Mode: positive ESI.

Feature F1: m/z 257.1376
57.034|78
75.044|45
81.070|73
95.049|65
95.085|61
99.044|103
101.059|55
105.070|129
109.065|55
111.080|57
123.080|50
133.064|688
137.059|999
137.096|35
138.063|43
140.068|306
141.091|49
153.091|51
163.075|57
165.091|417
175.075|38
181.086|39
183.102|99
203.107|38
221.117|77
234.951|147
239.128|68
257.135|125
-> Best ion formula, uncertain: C13H21O5+. RT = 152 s.
Peak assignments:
  257.135: C13H21O5+ (precursor)
  239.128: C13H19O4+ (H2O lost)
  221.117: C13H17O3+ (2 H2O lost)
  183.102: C10H15O3+ (C3H6O2 lost)
  165.091: C10H13O2+ (C3H8O3 lost)
  163.075: C10H11O2+ (C3H10O3 lost)
  153.091: C9H13O2+ (C4H8O3 lost)
  141.091: C8H13O2+ (C5H8O3 lost)
  137.059: C8H9O2+ (C5H12O3 lost)
  133.064: C9H9O+ (C4H12O4 lost)
  123.080: C8H11O+ (C5H10O4 lost)
  111.080: C7H11O+ (C6H10O4 lost)
  109.065: C7H9O+ (C6H12O4 lost)
  105.070: C8H9+ (C5H12O5 lost)
  101.059: C5H9O2+ (C8H12O3 lost)
  99.044: C5H7O2+ (C8H14O3 lost)
  95.085: C7H11+ (C6H10O5 lost)
  95.049: C6H7O+ (C7H14O4 lost)
  81.070: C6H9+ (C7H12O5 lost)
  75.044: C3H7O2+ (C10H14O3 lost)
  57.034: C3H5O+
Structure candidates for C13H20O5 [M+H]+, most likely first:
  2-[4-(3-Hydroxypropyl)-2-methoxyphenoxy]-1,3-propanediol, COc1cc(CCCO)ccc1OC(CO)CO 0.42
  other 0.58

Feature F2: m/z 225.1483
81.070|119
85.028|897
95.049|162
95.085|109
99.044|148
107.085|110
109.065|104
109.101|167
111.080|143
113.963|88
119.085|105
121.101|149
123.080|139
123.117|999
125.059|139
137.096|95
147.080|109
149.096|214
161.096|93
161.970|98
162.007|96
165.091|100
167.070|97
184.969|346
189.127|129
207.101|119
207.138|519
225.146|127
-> The ion is C13H21O3+. RT = 143 s.
Peak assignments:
  225.146: C13H21O3+ (precursor)
  207.138: C13H19O2+ (H2O lost)
  189.127: C13H17O+ (2 H2O lost)
  167.070: C9H11O3+ (C4H10 lost)
  165.091: C10H13O2+ (C3H8O lost)
  161.096: C11H13O+ (C2H8O2 lost)
  149.096: C10H13O+ (C3H8O2 lost)
  147.080: C10H11O+ (C3H10O2 lost)
  137.096: C9H13O+ (C4H8O2 lost)
  125.059: C7H9O2+ (C6H12O lost)
  123.117: C9H15+ (C4H6O3 lost)
  123.080: C8H11O+ (C5H10O2 lost)
  121.101: C9H13+ (C4H8O3 lost)
  119.085: C9H11+ (C4H10O3 lost)
  111.080: C7H11O+ (C6H10O2 lost)
  109.101: C8H13+ (C5H8O3 lost)
  109.065: C7H9O+ (C6H12O2 lost)
  107.085: C8H11+ (C5H10O3 lost)
  99.044: C5H7O2+ (C8H14O lost)
  95.085: C7H11+ (C6H10O3 lost)
  95.049: C6H7O+ (C7H14O2 lost)
  85.028: C4H5O2+ (C9H16O lost)
  81.070: C6H9+ (C7H12O3 lost)

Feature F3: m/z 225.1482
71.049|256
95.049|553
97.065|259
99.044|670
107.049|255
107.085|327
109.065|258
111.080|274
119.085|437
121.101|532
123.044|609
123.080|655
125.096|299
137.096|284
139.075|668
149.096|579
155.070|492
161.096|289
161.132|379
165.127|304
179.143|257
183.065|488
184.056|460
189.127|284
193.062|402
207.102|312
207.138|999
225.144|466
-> The ion is C13H21O3+. RT = 165 s.
Peak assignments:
  207.138: C13H19O2+ (H2O lost)
  189.127: C13H17O+ (2 H2O lost)
  179.143: C12H19O+ (CH2O2 lost)
  165.127: C11H17O+ (C2H4O2 lost)
  161.132: C12H17+ (CH2O2 + H2O lost)
  161.096: C11H13O+ (C2H8O2 lost)
  155.070: C8H11O3+ (C5H10 lost)
  149.096: C10H13O+ (C3H8O2 lost)
  139.075: C8H11O2+ (C5H10O lost)
  137.096: C9H13O+ (C4H8O2 lost)
  125.096: C8H13O+ (C5H8O2 lost)
  123.080: C8H11O+ (C5H10O2 lost)
  123.044: C7H7O2+ (C6H14O lost)
  121.101: C9H13+ (C4H8O3 lost)
  119.085: C9H11+ (C4H10O3 lost)
  111.080: C7H11O+ (C6H10O2 lost)
  109.065: C7H9O+ (C6H12O2 lost)
  107.085: C8H11+ (C5H10O3 lost)
  107.049: C7H7O+ (C6H14O2 lost)
  99.044: C5H7O2+ (C8H14O lost)
  97.065: C6H9O+ (C7H12O2 lost)
  95.049: C6H7O+ (C7H14O2 lost)
  71.049: C4H7O+ (C9H14O2 lost)

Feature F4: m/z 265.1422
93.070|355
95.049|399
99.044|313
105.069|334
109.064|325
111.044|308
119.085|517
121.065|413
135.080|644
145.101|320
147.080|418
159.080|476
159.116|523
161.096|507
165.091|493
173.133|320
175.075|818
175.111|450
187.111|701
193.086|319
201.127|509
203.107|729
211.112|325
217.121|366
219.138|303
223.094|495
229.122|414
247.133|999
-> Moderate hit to Burrodin, C1(O)CC(=O)C2(C)CC3C(=C)C(=O)OC3CC(C)C12; C15H20O4 as [M+H]+. The formula is firmer than the structure. RT = 91 s.
Peak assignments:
  247.133: C15H19O3+ (H2O lost)
  229.122: C15H17O2+ (2 H2O lost)
  219.138: C14H19O2+ (CH2O2 lost)
  211.112: C15H15O+ (3 H2O lost)
  203.107: C13H15O2+ (C2H6O2 lost)
  201.127: C14H17O+ (CH2O2 + H2O lost)
  187.111: C13H15O+ (C2H6O3 lost)
  175.111: C12H15O+ (C3H6O3 lost)
  173.133: C13H17+ (C2H4O4 lost)
  159.116: C12H15+ (C3H6O4 lost)
  159.080: C11H11O+ (C4H10O3 lost)
  145.101: C11H13+ (C4H8O4 lost)
  135.080: C9H11O+ (C6H10O3 lost)
  121.065: C8H9O+ (C7H12O3 lost)
  119.085: C9H11+ (C6H10O4 lost)
  111.044: C6H7O2+ (C9H14O2 lost)
  109.064: C7H9O+ (C8H12O3 lost)
  105.069: C8H9+ (C7H12O4 lost)
  95.049: C6H7O+ (C9H14O3 lost)
  93.070: C7H9+ (C8H12O4 lost)

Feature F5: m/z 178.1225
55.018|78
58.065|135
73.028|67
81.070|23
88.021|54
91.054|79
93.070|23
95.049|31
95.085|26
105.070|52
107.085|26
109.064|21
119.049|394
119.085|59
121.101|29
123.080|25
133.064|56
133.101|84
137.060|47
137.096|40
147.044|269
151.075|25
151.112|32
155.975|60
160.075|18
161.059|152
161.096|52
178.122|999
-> The ion is C11H16NO+. RT = 156 s.
Peak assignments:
  178.122: C11H16NO+ (precursor)
  161.096: C11H13O+ (NH3 lost)
  151.112: C10H15O+ (HCN lost)
  137.096: C9H13O+ (C2H3N lost)
  133.101: C10H13+ (CH3NO lost)
  133.064: C9H9O+ (C2H7N lost)
  123.080: C8H11O+ (C3H5N lost)
  121.101: C9H13+ (C2H3NO lost)
  119.085: C9H11+ (C2H5NO lost)
  119.049: C8H7O+ (C3H9N lost)
  109.064: C7H9O+ (C4H7N lost)
  107.085: C8H11+ (C3H5NO lost)
  105.070: C8H9+ (C3H7NO lost)
  95.085: C7H11+ (C4H5NO lost)
  95.049: C6H7O+ (C5H9N lost)
  93.070: C7H9+ (C4H7NO lost)
  91.054: C7H7+ (C4H9NO lost)
  81.070: C6H9+ (C5H7NO lost)
  58.065: C3H8N+ (C8H8O lost)
  55.018: C3H3O+ (C8H13N lost)
Structure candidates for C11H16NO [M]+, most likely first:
  trimethyl(phenacyl)azanium, C[N+](C)(C)CC(=O)c1ccccc1 0.33
  other 0.67

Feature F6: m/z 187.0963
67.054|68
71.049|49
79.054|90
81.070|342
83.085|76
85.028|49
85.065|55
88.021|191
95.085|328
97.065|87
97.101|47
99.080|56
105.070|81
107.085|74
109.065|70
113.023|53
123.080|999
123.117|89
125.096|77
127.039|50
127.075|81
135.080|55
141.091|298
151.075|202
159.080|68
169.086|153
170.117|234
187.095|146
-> The ion is C9H15O4+. RT = 160 s.
Peak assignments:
  187.095: C9H15O4+ (precursor)
  169.086: C9H13O3+ (H2O lost)
  151.075: C9H11O2+ (2 H2O lost)
  141.091: C8H13O2+ (CH2O2 lost)
  127.075: C7H11O2+ (C2H4O2 lost)
  127.039: C6H7O3+ (C3H8O lost)
  125.096: C8H13O+ (CH2O3 lost)
  123.080: C8H11O+ (CH2O2 + H2O lost)
  113.023: C5H5O3+ (C4H10O lost)
  109.065: C7H9O+ (C2H6O3 lost)
  107.085: C8H11+ (CH4O4 lost)
  105.070: C8H9+ (CH6O4 lost)
  99.080: C6H11O+ (C3H4O3 lost)
  97.101: C7H13+ (C2H2O4 lost)
  97.065: C6H9O+ (C3H6O3 lost)
  95.085: C7H11+ (C2H4O4 lost)
  85.065: C5H9O+ (C4H6O3 lost)
  85.028: C4H5O2+ (C5H10O2 lost)
  83.085: C6H11+ (C3H4O4 lost)
  81.070: C6H9+ (C3H6O4 lost)
  79.054: C6H7+ (C3H8O4 lost)
  71.049: C4H7O+ (C5H8O3 lost)
  67.054: C5H7+ (C4H8O4 lost)

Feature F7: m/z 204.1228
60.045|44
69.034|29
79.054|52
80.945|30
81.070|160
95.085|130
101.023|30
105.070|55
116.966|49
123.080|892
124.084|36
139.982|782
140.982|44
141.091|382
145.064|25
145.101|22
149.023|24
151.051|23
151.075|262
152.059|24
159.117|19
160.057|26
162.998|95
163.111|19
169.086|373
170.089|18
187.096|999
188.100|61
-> Likely formula C9H14O4 ([M+NH4]+, ion C9H18NO4+). RT = 149 s.
Peak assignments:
  187.096: C9H15O4+ (NH3 lost)
  169.086: C9H13O3+ (H2O + NH3 lost)
  151.075: C9H11O2+ (2 H2O + NH3 lost)
  141.091: C8H13O2+ (CH5NO2 lost)
  123.080: C8H11O+ (CH7NO3 lost)
  105.070: C8H9+ (CH9NO4 lost)
  95.085: C7H11+ (C2H7NO4 lost)
  81.070: C6H9+ (C3H9NO4 lost)
  79.054: C6H7+ (C3H11NO4 lost)

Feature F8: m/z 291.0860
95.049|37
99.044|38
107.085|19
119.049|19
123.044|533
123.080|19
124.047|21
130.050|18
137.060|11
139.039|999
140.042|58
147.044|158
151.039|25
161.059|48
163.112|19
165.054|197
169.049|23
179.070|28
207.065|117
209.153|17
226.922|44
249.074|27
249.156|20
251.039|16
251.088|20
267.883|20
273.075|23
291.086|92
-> [M+H]+ of epicatechin (C15H14O6); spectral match. Oc1cc(O)c2c(c1)OC(c1ccc(O)c(O)c1)C(O)C2 The spectrum does not separate it from 3`,4,4`,5,7-Pentahydroxyflavan (Oc1cc(O)c2c(c1)OC(c1ccc(O)c(O)c1)CC2O). RT = 153 s.
Peak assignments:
  291.086: C15H15O6+ (precursor)
  207.065: C11H11O4+ (C4H4O2 lost)
  179.070: C10H11O3+ (C5H4O3 lost)
  169.049: C8H9O4+ (C7H6O2 lost)
  165.054: C9H9O3+ (C6H6O3 lost)
  161.059: C10H9O2+ (C5H6O4 lost)
  151.039: C8H7O3+ (C7H8O3 lost)
  147.044: C9H7O2+ (C6H8O4 lost)
  139.039: C7H7O3+ (C8H8O3 lost)
  123.044: C7H7O2+ (C8H8O4 lost)
  119.049: C8H7O+ (C7H8O5 lost)
  95.049: C6H7O+ (C9H8O5 lost)

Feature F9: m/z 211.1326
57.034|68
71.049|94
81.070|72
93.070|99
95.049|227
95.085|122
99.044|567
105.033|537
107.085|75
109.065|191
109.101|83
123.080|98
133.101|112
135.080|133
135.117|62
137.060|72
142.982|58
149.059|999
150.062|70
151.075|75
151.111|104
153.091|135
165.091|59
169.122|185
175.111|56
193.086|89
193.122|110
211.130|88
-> The ion is C12H19O3+. RT = 106 s.
Peak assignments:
  193.122: C12H17O2+ (H2O lost)
  175.111: C12H15O+ (2 H2O lost)
  169.122: C10H17O2+ (C2H2O lost)
  165.091: C10H13O2+ (C2H6O lost)
  153.091: C9H13O2+ (C3H6O lost)
  151.111: C10H15O+ (C2H4O2 lost)
  151.075: C9H11O2+ (C3H8O lost)
  149.059: C9H9O2+ (C3H10O lost)
  137.060: C8H9O2+ (C4H10O lost)
  135.117: C10H15+ (C2H4O3 lost)
  135.080: C9H11O+ (C3H8O2 lost)
  133.101: C10H13+ (C2H6O3 lost)
  123.080: C8H11O+ (C4H8O2 lost)
  109.101: C8H13+ (C4H6O3 lost)
  109.065: C7H9O+ (C5H10O2 lost)
  107.085: C8H11+ (C4H8O3 lost)
  105.033: C7H5O+ (C5H14O2 lost)
  99.044: C5H7O2+ (C7H12O lost)
  95.085: C7H11+ (C5H8O3 lost)
  95.049: C6H7O+ (C6H12O2 lost)
  93.070: C7H9+ (C5H10O3 lost)
  81.070: C6H9+ (C6H10O3 lost)
  71.049: C4H7O+ (C8H12O2 lost)
  57.034: C3H5O+ (C9H14O2 lost)

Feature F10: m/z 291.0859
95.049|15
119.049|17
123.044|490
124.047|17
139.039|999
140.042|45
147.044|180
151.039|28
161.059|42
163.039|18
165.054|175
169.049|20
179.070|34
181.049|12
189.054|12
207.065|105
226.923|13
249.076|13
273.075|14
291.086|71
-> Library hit: epicatechin; C15H14O6; [M+H]+; Oc1cc(O)c2c(c1)OC(c1ccc(O)c(O)c1)C(O)C2. Could also be 3`,4,4`,5,7-Pentahydroxyflavan (Oc1cc(O)c2c(c1)OC(c1ccc(O)c(O)c1)CC2O). RT = 95 s.
Peak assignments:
  291.086: C15H15O6+ (precursor)
  249.076: C13H13O5+ (C2H2O lost)
  207.065: C11H11O4+ (C4H4O2 lost)
  189.054: C11H9O3+ (C4H6O3 lost)
  181.049: C9H9O4+ (C6H6O2 lost)
  179.070: C10H11O3+ (C5H4O3 lost)
  169.049: C8H9O4+ (C7H6O2 lost)
  165.054: C9H9O3+ (C6H6O3 lost)
  163.039: C9H7O3+ (C6H8O3 lost)
  161.059: C10H9O2+ (C5H6O4 lost)
  151.039: C8H7O3+ (C7H8O3 lost)
  147.044: C9H7O2+ (C6H8O4 lost)
  139.039: C7H7O3+ (C8H8O3 lost)
  123.044: C7H7O2+ (C8H8O4 lost)
  119.049: C8H7O+ (C7H8O5 lost)
  95.049: C6H7O+ (C9H8O5 lost)

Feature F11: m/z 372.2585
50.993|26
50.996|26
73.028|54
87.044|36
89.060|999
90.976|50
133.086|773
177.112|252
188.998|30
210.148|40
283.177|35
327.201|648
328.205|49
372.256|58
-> Likely formula C16H34O8 ([M+NH4]+, ion C16H38NO8+). Class: Organooxygen compounds. RT = 124 s.
Peak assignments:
  372.256: C16H38NO8+ (precursor)
  327.201: C14H31O8+ (C2H7N lost)
  177.112: C8H17O4+ (C8H21NO4 lost)
  133.086: C6H13O3+
  89.060: C4H9O2+
  73.028: C3H5O2+
Structure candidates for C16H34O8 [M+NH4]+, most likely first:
  CCOCCOCCOCCOCCOCCOCCOCCO 0.20
  other 0.80

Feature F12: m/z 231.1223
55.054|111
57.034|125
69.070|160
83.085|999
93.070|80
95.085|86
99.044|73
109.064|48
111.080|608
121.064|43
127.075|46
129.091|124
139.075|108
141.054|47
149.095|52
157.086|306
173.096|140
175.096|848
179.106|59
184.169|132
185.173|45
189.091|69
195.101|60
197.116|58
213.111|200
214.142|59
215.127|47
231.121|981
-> No annotation. RT = 162 s

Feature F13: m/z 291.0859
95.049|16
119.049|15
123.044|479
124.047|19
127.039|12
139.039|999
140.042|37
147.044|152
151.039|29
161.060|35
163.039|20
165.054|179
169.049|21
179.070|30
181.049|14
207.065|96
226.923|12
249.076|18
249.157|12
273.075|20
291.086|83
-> epicatechin, C15H14O6, [M+H]+, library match (level 2). SMILES Oc1cc(O)c2c(c1)OC(c1ccc(O)c(O)c1)C(O)C2 Alternative with the same formula: 3`,4,4`,5,7-Pentahydroxyflavan (Oc1cc(O)c2c(c1)OC(c1ccc(O)c(O)c1)CC2O). RT = 85 s.
Peak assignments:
  291.086: C15H15O6+ (precursor)
  249.076: C13H13O5+ (C2H2O lost)
  207.065: C11H11O4+ (C4H4O2 lost)
  181.049: C9H9O4+ (C6H6O2 lost)
  179.070: C10H11O3+ (C5H4O3 lost)
  169.049: C8H9O4+ (C7H6O2 lost)
  165.054: C9H9O3+ (C6H6O3 lost)
  163.039: C9H7O3+ (C6H8O3 lost)
  161.060: C10H9O2+ (C5H6O4 lost)
  151.039: C8H7O3+ (C7H8O3 lost)
  147.044: C9H7O2+ (C6H8O4 lost)
  139.039: C7H7O3+ (C8H8O3 lost)
  123.044: C7H7O2+ (C8H8O4 lost)
  119.049: C8H7O+ (C7H8O5 lost)
  95.049: C6H7O+ (C9H8O5 lost)

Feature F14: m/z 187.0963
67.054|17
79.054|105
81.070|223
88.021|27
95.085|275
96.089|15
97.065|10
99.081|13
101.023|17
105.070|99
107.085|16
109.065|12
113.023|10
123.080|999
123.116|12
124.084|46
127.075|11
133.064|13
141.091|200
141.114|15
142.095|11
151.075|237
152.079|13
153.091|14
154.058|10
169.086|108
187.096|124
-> The ion is C9H15O4+. RT = 149 s.
Peak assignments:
  187.096: C9H15O4+ (precursor)
  169.086: C9H13O3+ (H2O lost)
  151.075: C9H11O2+ (2 H2O lost)
  141.091: C8H13O2+ (CH2O2 lost)
  123.080: C8H11O+ (CH2O2 + H2O lost)
  105.070: C8H9+ (CH6O4 lost)
  95.085: C7H11+ (C2H4O4 lost)
  81.070: C6H9+ (C3H6O4 lost)
  79.054: C6H7+ (C3H8O4 lost)

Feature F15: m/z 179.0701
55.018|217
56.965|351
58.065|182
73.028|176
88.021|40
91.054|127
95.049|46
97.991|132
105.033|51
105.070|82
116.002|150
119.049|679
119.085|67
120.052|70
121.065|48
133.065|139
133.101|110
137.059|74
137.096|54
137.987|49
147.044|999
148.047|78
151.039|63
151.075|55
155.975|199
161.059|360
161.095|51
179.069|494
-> Likely formula C10H10O3 ([M+H]+, ion C10H11O3+). RT = 115 s.
Peak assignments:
  179.069: C10H11O3+ (precursor)
  161.059: C10H9O2+ (H2O lost)
  151.075: C9H11O2+ (CO lost)
  151.039: C8H7O3+ (C2H4 lost)
  147.044: C9H7O2+ (CH4O lost)
  137.059: C8H9O2+ (C2H2O lost)
  133.065: C9H9O+ (CH2O2 lost)
  121.065: C8H9O+ (C2H2O2 lost)
  119.049: C8H7O+ (C2H4O2 lost)
  105.070: C8H9+ (C2H2O3 lost)
  105.033: C7H5O+ (C3H6O2 lost)
  95.049: C6H7O+ (C4H4O2 lost)
  91.054: C7H7+ (C3H4O3 lost)
  73.028: C3H5O2+ (C7H6O lost)
  55.018: C3H3O+ (C7H8O2 lost)
Structure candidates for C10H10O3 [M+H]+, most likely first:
  Coniferyl aldehyde, COc1cc(C=CC=O)ccc1O 0.16
  3-(3-hydroxy-4-methoxyphenyl)prop-2-enal, COc1ccc(C=CC=O)cc1O 0.05
  Methyl 4-hydroxycinnamate, COC(=O)C=Cc1ccc(O)cc1 0.05
  other 0.74

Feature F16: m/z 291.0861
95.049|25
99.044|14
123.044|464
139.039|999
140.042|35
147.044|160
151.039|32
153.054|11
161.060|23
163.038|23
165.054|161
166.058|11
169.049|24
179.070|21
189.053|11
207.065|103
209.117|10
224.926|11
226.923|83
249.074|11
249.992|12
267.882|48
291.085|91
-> C15H14O6, seen as [M+H]+. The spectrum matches epicatechin, Oc1cc(O)c2c(c1)OC(c1ccc(O)c(O)c1)C(O)C2 (MSI level 2). The spectrum does not separate it from 3`,4,4`,5,7-Pentahydroxyflavan (Oc1cc(O)c2c(c1)OC(c1ccc(O)c(O)c1)CC2O). RT = 107 s.
Peak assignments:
  291.085: C15H15O6+ (precursor)
  207.065: C11H11O4+ (C4H4O2 lost)
  179.070: C10H11O3+ (C5H4O3 lost)
  169.049: C8H9O4+ (C7H6O2 lost)
  165.054: C9H9O3+ (C6H6O3 lost)
  163.038: C9H7O3+ (C6H8O3 lost)
  161.060: C10H9O2+ (C5H6O4 lost)
  151.039: C8H7O3+ (C7H8O3 lost)
  147.044: C9H7O2+ (C6H8O4 lost)
  139.039: C7H7O3+ (C8H8O3 lost)
  123.044: C7H7O2+ (C8H8O4 lost)
  95.049: C6H7O+ (C9H8O5 lost)

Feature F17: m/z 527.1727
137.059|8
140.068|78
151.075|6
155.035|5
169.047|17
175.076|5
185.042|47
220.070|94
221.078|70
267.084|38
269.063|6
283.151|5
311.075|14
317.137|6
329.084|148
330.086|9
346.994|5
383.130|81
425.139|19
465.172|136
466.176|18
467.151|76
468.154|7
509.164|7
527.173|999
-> Likely formula C22H32O13 ([M+Na]+, ion C22H32NaO13+). RT = 159 s.
Peak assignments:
  527.173: C22H32NaO13+ (precursor)
  467.151: C20H28NaO11+ (C2H4O2 lost)
  465.172: C21H30NaO10+ (CH2O3 lost)
  383.130: C16H24NaO9+ (C6H8O4 lost)
  329.084: C12H18NaO9+ (C10H14O4 lost)
  317.137: C18H21O5+
  311.075: C14H15O8+
  269.063: C10H14NaO7+
  267.084: C11H16NaO6+
  221.078: C10H14NaO4+
  220.070: C10H13NaO4+•
  185.042: C6H10NaO5+
  169.047: C6H10NaO4+
  137.059: C8H9O2+
Structure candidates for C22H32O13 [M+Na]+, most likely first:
  COc1cc(CCO)cc(OC)c1OC1OC(COC(=O)CC(C)(O)CC(=O)O)C(O)C(O)C1O (in silico) 0.10
  COc1cc(CC(O)CO)ccc1OC1OC(COC(=O)CC(C)(O)CC(=O)O)C(O)C(O)C1O (in silico) 0.04
  other 0.86

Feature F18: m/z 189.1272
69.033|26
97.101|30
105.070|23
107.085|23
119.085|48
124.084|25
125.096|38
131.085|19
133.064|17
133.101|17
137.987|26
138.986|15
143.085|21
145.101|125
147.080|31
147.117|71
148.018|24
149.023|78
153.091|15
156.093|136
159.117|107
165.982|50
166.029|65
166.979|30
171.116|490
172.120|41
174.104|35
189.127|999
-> The ion is C13H17O+. RT = 146 s.
Peak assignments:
  189.127: C13H17O+ (precursor)
  171.116: C13H15+ (H2O lost)
  159.117: C12H15+ (CH2O lost)
  156.093: C12H12+•
  147.117: C11H15+ (C2H2O lost)
  147.080: C10H11O+ (C3H6 lost)
  145.101: C11H13+ (C2H4O lost)
  143.085: C11H11+ (C2H6O lost)
  125.096: C8H13O+ (C5H4 lost)
  119.085: C9H11+ (C4H6O lost)
  107.085: C8H11+ (C5H6O lost)
  105.070: C8H9+ (C5H8O lost)
  97.101: C7H13+ (C6H4O lost)
  69.033: C4H5O+ (C9H12 lost)

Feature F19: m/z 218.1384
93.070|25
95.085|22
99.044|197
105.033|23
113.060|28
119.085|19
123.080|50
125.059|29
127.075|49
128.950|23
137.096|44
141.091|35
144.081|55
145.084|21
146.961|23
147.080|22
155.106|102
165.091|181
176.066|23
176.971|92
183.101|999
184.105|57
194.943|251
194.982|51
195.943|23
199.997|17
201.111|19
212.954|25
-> Likely formula C10H16O4 ([M+NH4]+, ion C10H20NO4+). RT = 81 s.
Peak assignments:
  183.101: C10H15O3+ (H2O + NH3 lost)
  165.091: C10H13O2+ (2 H2O + NH3 lost)
  155.106: C9H15O2+ (CH5NO2 lost)
  137.096: C9H13O+ (CH7NO3 lost)
  127.075: C7H11O2+ (C3H9NO2 lost)
  123.080: C8H11O+ (C2H9NO3 lost)
  99.044: C5H7O2+ (C5H13NO2 lost)

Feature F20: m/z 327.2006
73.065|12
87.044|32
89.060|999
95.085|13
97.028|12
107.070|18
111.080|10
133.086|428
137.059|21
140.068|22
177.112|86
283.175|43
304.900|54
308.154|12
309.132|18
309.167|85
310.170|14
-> [M+H]+ of C14H30O8: heptaethylene glycol, OCCOCCOCCOCCOCCOCCOCCO. RT = 127 s.
Peak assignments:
  283.175: C12H27O7+ (C2H4O lost)
  177.112: C8H17O4+ (piece *CCOCCOCCOCCO)
  133.086: C6H13O3+ (piece *CCOCCOCCO)
  89.060: C4H9O2+ (piece *CCOCCO)
Structure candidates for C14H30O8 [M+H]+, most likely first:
  heptaethylene glycol, OCCOCCOCCOCCOCCOCCOCCO 0.97
  other 0.03

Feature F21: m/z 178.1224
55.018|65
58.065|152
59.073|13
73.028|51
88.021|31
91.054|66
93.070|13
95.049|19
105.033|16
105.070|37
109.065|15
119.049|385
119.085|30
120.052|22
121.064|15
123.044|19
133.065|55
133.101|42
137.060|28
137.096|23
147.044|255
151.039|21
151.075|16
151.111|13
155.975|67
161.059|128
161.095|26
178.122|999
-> The ion is C11H16NO+. RT = 128 s.
Peak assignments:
  178.122: C11H16NO+ (precursor)
  161.095: C11H13O+ (NH3 lost)
  137.096: C9H13O+ (C2H3N lost)
  133.101: C10H13+ (CH3NO lost)
  133.065: C9H9O+ (C2H7N lost)
  119.085: C9H11+ (C2H5NO lost)
  119.049: C8H7O+ (C3H9N lost)
  105.070: C8H9+ (C3H7NO lost)
  105.033: C7H5O+ (C4H11N lost)
  95.049: C6H7O+ (C5H9N lost)
  91.054: C7H7+ (C4H9NO lost)
  58.065: C3H8N+ (C8H8O lost)
  55.018: C3H3O+ (C8H13N lost)
Structure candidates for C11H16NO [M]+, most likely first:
  trimethyl(phenacyl)azanium, C[N+](C)(C)CC(=O)c1ccccc1 0.33
  other 0.67

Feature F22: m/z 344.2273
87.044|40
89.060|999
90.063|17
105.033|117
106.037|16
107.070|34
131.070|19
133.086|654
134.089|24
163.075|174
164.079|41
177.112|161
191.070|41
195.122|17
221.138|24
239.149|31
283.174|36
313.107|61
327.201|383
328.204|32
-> [M+NH4]+ of C14H30O8: heptaethylene glycol, OCCOCCOCCOCCOCCOCCOCCO. Class: Organooxygen compounds. RT = 134 s.
Peak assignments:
  327.201: C14H31O8+ (NH3 lost)
  177.112: C8H17O4+ (piece *CCOCCOCCOCCO)
  163.075: C10H11O2+ (C4H23NO6 lost)
  133.086: C6H13O3+ (piece *CCOCCOCCO)
  105.033: C7H5O+
  89.060: C4H9O2+ (piece *CCOCCO)
Structure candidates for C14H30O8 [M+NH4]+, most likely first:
  heptaethylene glycol, OCCOCCOCCOCCOCCOCCOCCO 0.95
  other 0.05

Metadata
Source given for the study: built environment
Mass spectrometer: Q Exactive
Method: C18 positive ESI Q Exactive Plus
Extract: 50% ethanol
Material: cloth surface swab
Setting: office building
Surface location: floor_by_exit
Dataset: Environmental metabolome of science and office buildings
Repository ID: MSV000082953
